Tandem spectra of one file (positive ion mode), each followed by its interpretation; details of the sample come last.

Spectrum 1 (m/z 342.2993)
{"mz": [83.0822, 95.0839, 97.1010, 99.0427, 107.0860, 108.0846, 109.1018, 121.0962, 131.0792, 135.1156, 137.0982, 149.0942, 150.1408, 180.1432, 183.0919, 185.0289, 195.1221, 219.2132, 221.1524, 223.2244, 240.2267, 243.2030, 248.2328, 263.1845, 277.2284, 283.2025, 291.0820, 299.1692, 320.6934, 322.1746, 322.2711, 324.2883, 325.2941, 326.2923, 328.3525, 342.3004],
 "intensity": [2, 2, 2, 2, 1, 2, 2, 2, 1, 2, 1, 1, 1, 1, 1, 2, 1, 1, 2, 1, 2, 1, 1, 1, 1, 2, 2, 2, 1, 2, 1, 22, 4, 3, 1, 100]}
Composition C20H40NO3+; not identified further. (p = 0.96). Eluted at 5.2 min.
Fragment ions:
- 342.3004 = C20H40NO3+ (precursor)
- 324.2883 = C20H38NO2+
- 149.0942 = C10H13O+
- 135.1156 = C10H15+
- 107.0860 = C8H11+
- 99.0427 = C5H7O2+
- 97.1010 = C7H13+
- 95.0839 = C7H11+

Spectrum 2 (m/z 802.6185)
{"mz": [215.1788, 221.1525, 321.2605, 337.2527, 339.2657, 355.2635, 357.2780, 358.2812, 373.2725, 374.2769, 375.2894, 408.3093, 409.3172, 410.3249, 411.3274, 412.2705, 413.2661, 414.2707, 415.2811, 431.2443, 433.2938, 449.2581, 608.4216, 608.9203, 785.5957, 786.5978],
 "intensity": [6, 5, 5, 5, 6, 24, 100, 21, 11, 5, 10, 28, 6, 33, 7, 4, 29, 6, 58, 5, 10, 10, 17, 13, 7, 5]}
Composition C48H84NO8+; not identified further. Another ion of the same compound would help confirm this. (p = 0.97). Eluted at 5.3 min.
Fragment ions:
- 608.4216 = C35H60O8+•
- 433.2938 = C26H41O5+
- 415.2811 = C26H39O4+
- 413.2661 = C26H37O4+
- 410.3249 = C24H44NO4+
- 408.3093 = C24H42NO4+
- 373.2725 = C24H37O3+
- 357.2780 = C24H37O2+
- 339.2657 = C24H35O+
- 337.2527 = C24H33O+
- 321.2605 = C17H37O5+
- 221.1525 = C14H21O2+
- 215.1788 = C16H23+

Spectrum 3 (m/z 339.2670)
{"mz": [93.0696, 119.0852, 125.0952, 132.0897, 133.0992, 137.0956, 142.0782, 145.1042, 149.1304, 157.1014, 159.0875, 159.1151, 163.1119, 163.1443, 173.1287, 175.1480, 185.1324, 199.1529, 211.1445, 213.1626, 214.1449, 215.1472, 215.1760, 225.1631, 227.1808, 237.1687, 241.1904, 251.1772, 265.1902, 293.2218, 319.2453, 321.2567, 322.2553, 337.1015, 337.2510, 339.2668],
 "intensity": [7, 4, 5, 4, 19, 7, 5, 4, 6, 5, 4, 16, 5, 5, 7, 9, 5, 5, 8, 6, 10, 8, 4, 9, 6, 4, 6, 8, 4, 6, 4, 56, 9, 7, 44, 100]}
Composition C24H35O+; not identified further. (p = 0.92). Eluted at 5.4 min.
Fragment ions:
- 339.2668 = C24H35O+ (precursor)
- 321.2567 = C24H33+
- 251.1772 = C19H23+
- 225.1631 = C17H21+
- 213.1626 = C16H21+
- 185.1324 = C14H17+
- 175.1480 = C13H19+
- 159.1151 = C12H15+
- 149.1304 = C11H17+
- 137.0956 = C9H13O+
- 133.0992 = C10H13+
- 125.0952 = C8H13O+
- 119.0852 = C9H11+
- 93.0696 = C7H9+

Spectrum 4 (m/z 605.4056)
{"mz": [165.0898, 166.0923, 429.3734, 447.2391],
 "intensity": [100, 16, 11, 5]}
Not annotated. Eluted at 5.4 min.

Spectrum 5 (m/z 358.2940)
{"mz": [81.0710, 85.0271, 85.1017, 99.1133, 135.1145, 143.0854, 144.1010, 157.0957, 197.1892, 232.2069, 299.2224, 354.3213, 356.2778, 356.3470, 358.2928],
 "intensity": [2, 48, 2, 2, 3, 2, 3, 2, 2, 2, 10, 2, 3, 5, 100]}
[M+H]+ of CAR 13:0, C20H39NO4 (rule-based lipid annotation). Branching and the place of the chain on the backbone are not determined. Eluted at 5.6 min.
Fragment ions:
- 358.2928 = C20H40NO4+ (precursor)
- 197.1892 = C13H25O+
- 144.1010 = C7H14NO2+
- 143.0854 = C11H11+
- 85.1017 = C6H13+
- 85.0271 = C4H5O2+

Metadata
Source: Homo sapiens
MS platform: maXis impact HD
Study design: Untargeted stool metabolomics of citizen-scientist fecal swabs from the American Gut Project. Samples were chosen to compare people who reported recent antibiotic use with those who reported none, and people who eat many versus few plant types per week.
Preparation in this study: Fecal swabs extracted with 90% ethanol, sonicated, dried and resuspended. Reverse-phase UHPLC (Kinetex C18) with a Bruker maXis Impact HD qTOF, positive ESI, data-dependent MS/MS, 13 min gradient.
Extract: 90% ethanol-water
Method: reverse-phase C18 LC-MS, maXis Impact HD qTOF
Material: stool (fecal swab)
Dataset: American Gut Phase 1 - Metabolomics
